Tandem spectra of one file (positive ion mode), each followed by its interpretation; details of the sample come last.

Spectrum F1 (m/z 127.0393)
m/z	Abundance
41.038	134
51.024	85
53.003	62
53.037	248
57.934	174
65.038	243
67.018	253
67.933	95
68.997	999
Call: The ion is C6H7O3+. Likely class: Pyrans. Estimated probability 1.00. RT = 2.3 min.
Fragment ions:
- 68.997 = C3HO2+
- 67.018 = C4H3O+
- 65.038 = C5H5+
- 53.037 = C4H5+
- 51.024 = C4H3+
- 41.038 = C3H5+

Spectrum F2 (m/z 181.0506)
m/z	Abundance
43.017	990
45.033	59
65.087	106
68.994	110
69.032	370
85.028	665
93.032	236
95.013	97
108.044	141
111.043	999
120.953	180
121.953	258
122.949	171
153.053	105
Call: The ion is C9H9O4+. Estimated probability 1.00. RT = 2.3 min.
Fragment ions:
- 153.053 = C8H9O3+
- 111.043 = C6H7O2+
- 95.013 = C5H3O2+
- 93.032 = C6H5O+
- 85.028 = C4H5O2+
- 69.032 = C4H5O+
- 45.033 = C2H5O+
- 43.017 = C2H3O+

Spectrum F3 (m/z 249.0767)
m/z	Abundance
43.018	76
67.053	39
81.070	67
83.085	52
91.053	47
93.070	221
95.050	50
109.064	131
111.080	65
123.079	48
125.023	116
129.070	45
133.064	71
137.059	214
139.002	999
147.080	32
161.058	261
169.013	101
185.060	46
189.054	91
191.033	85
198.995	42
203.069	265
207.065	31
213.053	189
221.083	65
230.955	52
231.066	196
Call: Ion C13H13O5+, likely [M+H]+ of C13H12O5; structure open. Estimated probability 0.92. RT = 2.3 min.
Fragment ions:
- 231.066 = C13H11O4+
- 213.053 = C13H9O3+
- 203.069 = C12H11O3+
- 191.033 = C10H7O4+
- 189.054 = C11H9O3+
- 185.060 = C12H9O2+
- 169.013 = C7H5O5+
- 161.058 = C10H9O2+
- 137.059 = C8H9O2+
- 133.064 = C9H9O+
- 129.070 = C10H9+
- 125.023 = C6H5O3+
- 109.064 = C7H9O+
- 95.050 = C6H7O+
- 93.070 = C7H9+
- 91.053 = C7H7+
- 81.070 = C6H9+
- 43.018 = C2H3O+

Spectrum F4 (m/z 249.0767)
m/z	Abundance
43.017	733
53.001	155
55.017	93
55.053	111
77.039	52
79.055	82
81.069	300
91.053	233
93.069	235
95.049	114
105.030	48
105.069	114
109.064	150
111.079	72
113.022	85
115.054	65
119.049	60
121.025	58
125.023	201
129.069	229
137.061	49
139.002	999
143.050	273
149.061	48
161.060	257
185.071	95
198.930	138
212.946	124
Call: Ion C13H13O5+, likely [M+H]+ of C13H12O5; structure open. Estimated probability 0.90. RT = 2.3 min.
Fragment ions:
- 161.060 = C10H9O2+
- 129.069 = C10H9+
- 125.023 = C6H5O3+
- 119.049 = C8H7O+
- 115.054 = C9H7+
- 113.022 = C5H5O3+
- 109.064 = C7H9O+
- 105.069 = C8H9+
- 95.049 = C6H7O+
- 93.069 = C7H9+
- 91.053 = C7H7+
- 81.069 = C6H9+
- 77.039 = C6H5+
- 55.053 = C4H7+
- 55.017 = C3H3O+
- 53.001 = C3HO+
- 43.017 = C2H3O+

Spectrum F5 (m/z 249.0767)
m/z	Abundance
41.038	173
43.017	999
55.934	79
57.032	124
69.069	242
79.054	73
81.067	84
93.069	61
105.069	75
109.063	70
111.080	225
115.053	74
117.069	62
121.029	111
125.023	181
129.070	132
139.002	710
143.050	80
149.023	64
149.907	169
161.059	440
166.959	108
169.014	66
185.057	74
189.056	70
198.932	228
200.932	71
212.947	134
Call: Ion C13H13O5+, likely [M+H]+ of C13H12O5; structure open. Estimated probability 0.91. RT = 2.3 min.
Fragment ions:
- 161.059 = C10H9O2+
- 149.023 = C8H5O3+
- 129.070 = C10H9+
- 125.023 = C6H5O3+
- 121.029 = C7H5O2+
- 117.069 = C9H9+
- 109.063 = C7H9O+
- 105.069 = C8H9+
- 93.069 = C7H9+
- 79.054 = C6H7+
- 69.069 = C5H9+
- 57.032 = C3H5O+
- 43.017 = C2H3O+
- 41.038 = C3H5+

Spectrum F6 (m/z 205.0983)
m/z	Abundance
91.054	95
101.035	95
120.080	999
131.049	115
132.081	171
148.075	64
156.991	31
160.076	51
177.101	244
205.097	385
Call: The ion is C11H13N2O2+. Estimated probability 1.00. RT = 2.4 min.
Fragment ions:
- 205.097 = C11H13N2O2+ (precursor)
- 177.101 = C10H13N2O+
- 160.076 = C10H10NO+
- 148.075 = C9H10NO+
- 132.081 = C9H10N+
- 131.049 = C9H7O+
- 120.080 = C8H10N+
- 101.035 = C3H5N2O2+
- 91.054 = C7H7+

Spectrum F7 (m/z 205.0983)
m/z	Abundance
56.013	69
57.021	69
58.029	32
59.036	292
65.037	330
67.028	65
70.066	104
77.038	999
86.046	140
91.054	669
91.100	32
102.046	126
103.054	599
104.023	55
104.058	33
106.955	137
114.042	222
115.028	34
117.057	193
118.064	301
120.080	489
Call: The ion is C11H13N2O2+. Estimated probability 1.00. RT = 2.4 min.
Fragment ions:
- 120.080 = C8H10N+
- 118.064 = C8H8N+
- 117.057 = C8H7N+•
- 103.054 = C8H7+
- 102.046 = C8H6+•
- 91.054 = C7H7+
- 77.038 = C6H5+
- 65.037 = C5H5+
- 56.013 = C2H2NO+

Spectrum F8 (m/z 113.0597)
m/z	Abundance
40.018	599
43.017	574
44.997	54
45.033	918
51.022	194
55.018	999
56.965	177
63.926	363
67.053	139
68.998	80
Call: Ion C6H9O2+, likely [M+H]+ of C6H8O2; structure open. Estimated probability 0.95. RT = 2.4 min.
Fragment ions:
- 68.998 = C3HO2+
- 67.053 = C5H7+
- 55.018 = C3H3O+
- 51.022 = C4H3+
- 45.033 = C2H5O+
- 44.997 = CHO2+
- 43.017 = C2H3O+

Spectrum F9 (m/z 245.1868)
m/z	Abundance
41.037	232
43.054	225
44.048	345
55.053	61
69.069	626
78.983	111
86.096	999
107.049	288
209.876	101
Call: Ion C12H25N2O3+, likely [M+H]+ of C12H24N2O3; structure open. Estimated probability 0.96. RT = 2.4 min.
Fragment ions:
- 107.049 = C7H7O+
- 86.096 = C5H12N+
- 69.069 = C5H9+
- 55.053 = C4H7+
- 43.054 = C3H7+

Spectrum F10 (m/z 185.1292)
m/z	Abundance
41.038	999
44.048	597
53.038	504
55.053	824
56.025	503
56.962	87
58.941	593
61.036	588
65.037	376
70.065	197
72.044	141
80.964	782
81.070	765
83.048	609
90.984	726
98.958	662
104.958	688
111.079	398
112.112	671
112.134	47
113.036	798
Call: Ion C9H17N2O2+, likely [M+H]+ of C9H16N2O2; structure open. Estimated probability 0.90. RT = 2.4 min.
Chance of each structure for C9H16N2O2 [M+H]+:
- Apronal, C=CCC(C(=O)NC(N)=O)C(C)C: 32%
- none of these: 68%
Fragment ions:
- 112.112 = C7H14N+
- 111.079 = C7H11O+
- 83.048 = C5H7O+
- 81.070 = C6H9+
- 72.044 = C3H6NO+
- 70.065 = C4H8N+
- 65.037 = C5H5+
- 55.053 = C4H7+
- 53.038 = C4H5+
- 41.038 = C3H5+

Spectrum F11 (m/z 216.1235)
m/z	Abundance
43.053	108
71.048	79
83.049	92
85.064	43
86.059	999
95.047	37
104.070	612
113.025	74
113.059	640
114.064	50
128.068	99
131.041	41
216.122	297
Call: Ion C10H18NO4+, likely [M+H]+ of C10H17NO4; structure open. Estimated probability 0.91. RT = 2.4 min.
Chance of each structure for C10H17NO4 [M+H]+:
- Fuscoatramide, CC(=CC(=O)NCCCC(=O)O)CCO: 22%
- CC(=O)CCCC(=O)NCCCC(=O)O (in silico): 5%
- none of these: 73%
Fragment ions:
- 216.122 = C10H18NO4+ (precursor)
- 113.059 = C6H9O2+
- 104.070 = C4H10NO2+
- 86.059 = C4H8NO+
- 85.064 = C5H9O+
- 83.049 = C5H7O+
- 43.053 = C3H7+

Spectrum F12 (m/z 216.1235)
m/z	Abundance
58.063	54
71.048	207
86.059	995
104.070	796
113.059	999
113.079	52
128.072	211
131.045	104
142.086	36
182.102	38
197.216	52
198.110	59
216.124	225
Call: Ion C10H18NO4+, likely [M+H]+ of C10H17NO4; structure open. Likely class: Carboxylic acids and derivatives. Estimated probability 0.92. RT = 2.4 min.
Chance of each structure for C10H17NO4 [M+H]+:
- Fuscoatramide, CC(=CC(=O)NCCCC(=O)O)CCO: 22%
- CC(=O)CCCC(=O)NCCCC(=O)O (in silico): 5%
- none of these: 73%
Fragment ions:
- 216.124 = C10H18NO4+ (precursor)
- 113.059 = C6H9O2+
- 104.070 = C4H10NO2+
- 86.059 = C4H8NO+
- 71.048 = C4H7O+

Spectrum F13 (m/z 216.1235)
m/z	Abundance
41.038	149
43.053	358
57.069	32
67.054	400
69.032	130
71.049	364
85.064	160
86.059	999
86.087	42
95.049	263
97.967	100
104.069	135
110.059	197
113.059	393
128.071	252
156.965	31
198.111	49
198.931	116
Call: The ion is C10H18NO4+. Estimated probability 1.00. RT = 2.4 min.
Fragment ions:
- 198.111 = C10H16NO3+
- 128.071 = C6H10NO2+
- 113.059 = C6H9O2+
- 110.059 = C6H8NO+
- 104.069 = C4H10NO2+
- 95.049 = C6H7O+
- 86.059 = C4H8NO+
- 85.064 = C5H9O+
- 71.049 = C4H7O+
- 67.054 = C5H7+
- 43.053 = C3H7+
- 41.038 = C3H5+

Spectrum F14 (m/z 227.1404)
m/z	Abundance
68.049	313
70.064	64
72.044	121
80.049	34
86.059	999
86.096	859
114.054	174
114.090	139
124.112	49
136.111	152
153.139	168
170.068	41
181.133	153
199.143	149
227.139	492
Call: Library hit: cyclo(L-Leu-L-4-Hyp); C11H18N2O3; [M+H]+; CC(C)CC1NC(=O)C2CC(O)CN2C1=O. Isomers are not excluded. RT = 2.5 min.
Fragment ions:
- 227.139 = C11H19N2O3+ (precursor)
- 199.143 = C10H19N2O2+
- 181.133 = C10H17N2O+
- 153.139 = C9H17N2+
- 136.111 = C9H14N+
- 124.112 = C8H14N+
- 114.090 = C6H12NO+
- 114.054 = C5H8NO2+
- 86.096 = C5H12N+
- 86.059 = C4H8NO+
- 80.049 = C5H6N+
- 72.044 = C3H6NO+
- 68.049 = C4H6N+

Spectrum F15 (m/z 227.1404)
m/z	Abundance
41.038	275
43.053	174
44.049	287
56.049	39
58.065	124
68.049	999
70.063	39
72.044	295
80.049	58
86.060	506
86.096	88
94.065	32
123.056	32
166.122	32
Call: Ion C11H19N2O3+, likely [M+H]+ of C11H18N2O3; structure open. Likely class: Carboxylic acids and derivatives. Estimated probability 0.96. RT = 2.5 min.
Chance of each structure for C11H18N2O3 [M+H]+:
- cyclo(L-Leu-L-4-Hyp), CC(C)CC1NC(=O)C2CC(O)CN2C1=O: 37%
- CC(C)CC1NC(=O)C2C(O)CCN2C1=O: 6%
- CC(C)CC1N=C(O)C2CCC(O)N2C1=O: 6%
- none of these: 51%
Fragment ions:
- 86.096 = C5H12N+
- 86.060 = C4H8NO+
- 80.049 = C5H6N+
- 72.044 = C3H6NO+
- 68.049 = C4H6N+
- 58.065 = C3H8N+
- 44.049 = C2H6N+
- 43.053 = C3H7+
- 41.038 = C3H5+

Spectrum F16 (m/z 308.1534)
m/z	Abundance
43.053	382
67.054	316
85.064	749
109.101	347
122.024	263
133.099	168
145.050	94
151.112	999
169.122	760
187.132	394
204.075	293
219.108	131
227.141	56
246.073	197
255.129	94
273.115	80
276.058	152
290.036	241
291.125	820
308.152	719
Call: The ion is C13H26NO5S+. Estimated probability 1.00. RT = 2.5 min.
Fragment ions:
- 308.152 = C13H26NO5S+ (precursor)
- 291.125 = C13H23O5S+
- 273.115 = C13H21O4S+
- 187.132 = C10H19O3+
- 169.122 = C10H17O2+
- 151.112 = C10H15O+
- 145.050 = C6H9O4+
- 122.024 = C6H4NO2+
- 109.101 = C8H13+
- 85.064 = C5H9O+
- 67.054 = C5H7+
- 43.053 = C3H7+

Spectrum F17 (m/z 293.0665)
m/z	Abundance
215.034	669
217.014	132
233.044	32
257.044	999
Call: Ion C14H13O7+, likely [M+H]+ of C14H12O7; structure open. Estimated probability 0.97. RT = 2.5 min.
Chance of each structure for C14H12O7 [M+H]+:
- CC(=O)CC(O)c1coc2cc(O)cc(C(=O)O)c2c1=O: 16%
- none of these: 84%
Fragment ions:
- 257.044 = C14H9O5+
- 215.034 = C12H7O4+

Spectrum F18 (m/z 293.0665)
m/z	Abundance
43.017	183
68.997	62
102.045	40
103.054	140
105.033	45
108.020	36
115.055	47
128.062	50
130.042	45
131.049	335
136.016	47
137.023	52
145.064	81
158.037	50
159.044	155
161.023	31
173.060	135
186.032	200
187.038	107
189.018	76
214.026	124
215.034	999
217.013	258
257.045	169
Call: Ion C14H13O7+, likely [M+H]+ of C14H12O7; structure open. Estimated probability 0.95. RT = 2.5 min.
Chance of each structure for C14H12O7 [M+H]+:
- CC(=O)CC(O)c1coc2cc(O)cc(C(=O)O)c2c1=O: 23%
- 3,4,5-triacetylphthalic acid, CC(=O)c1cc(C(=O)O)c(C(=O)O)c(C(C)=O)c1C(C)=O: 3%
- none of these: 74%
Fragment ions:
- 215.034 = C12H7O4+
- 187.038 = C11H7O3+
- 186.032 = C11H6O3+•
- 173.060 = C11H9O2+
- 159.044 = C10H7O2+
- 145.064 = C10H9O+
- 137.023 = C7H5O3+
- 131.049 = C9H7O+
- 115.055 = C9H7+
- 105.033 = C7H5O+
- 103.054 = C8H7+
- 68.997 = C3HO2+
- 43.017 = C2H3O+

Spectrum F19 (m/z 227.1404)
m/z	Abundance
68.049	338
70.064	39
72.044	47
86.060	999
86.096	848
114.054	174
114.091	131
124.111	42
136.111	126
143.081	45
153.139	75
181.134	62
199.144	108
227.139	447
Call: Neutral formula C11H18N2O3 ([M+H]+); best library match cyclo(L-Leu-L-4-Hyp), SMILES CC(C)CC1NC(=O)C2CC(O)CN2C1=O. Isomers are not excluded. RT = 2.5 min.
Fragment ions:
- 227.139 = C11H19N2O3+ (precursor)
- 199.144 = C10H19N2O2+
- 181.134 = C10H17N2O+
- 153.139 = C9H17N2+
- 143.081 = C6H11N2O2+
- 136.111 = C9H14N+
- 124.111 = C8H14N+
- 114.091 = C6H12NO+
- 114.054 = C5H8NO2+
- 86.096 = C5H12N+
- 86.060 = C4H8NO+
- 72.044 = C3H6NO+
- 70.064 = C4H8N+
- 68.049 = C4H6N+

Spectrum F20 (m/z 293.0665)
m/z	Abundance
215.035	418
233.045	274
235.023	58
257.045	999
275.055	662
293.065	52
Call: Ion C14H13O7+, likely [M+H]+ of C14H12O7; structure open. Estimated probability 0.99. RT = 2.5 min.
Chance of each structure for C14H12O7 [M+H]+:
- CC(=O)CC(O)c1coc2cc(O)cc(C(=O)O)c2c1=O: 17%
- none of these: 83%
Fragment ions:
- 293.065 = C14H13O7+ (precursor)
- 275.055 = C14H11O6+
- 257.045 = C14H9O5+
- 235.023 = C11H7O6+
- 233.045 = C12H9O5+

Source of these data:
The study covers: Aspergillus parvulus, Aspergillus christenseniae, Talaromyces islandicus, Penicillium cf. griseofulvum
MS platform: 6545 Q-TOF LC/MS
Title: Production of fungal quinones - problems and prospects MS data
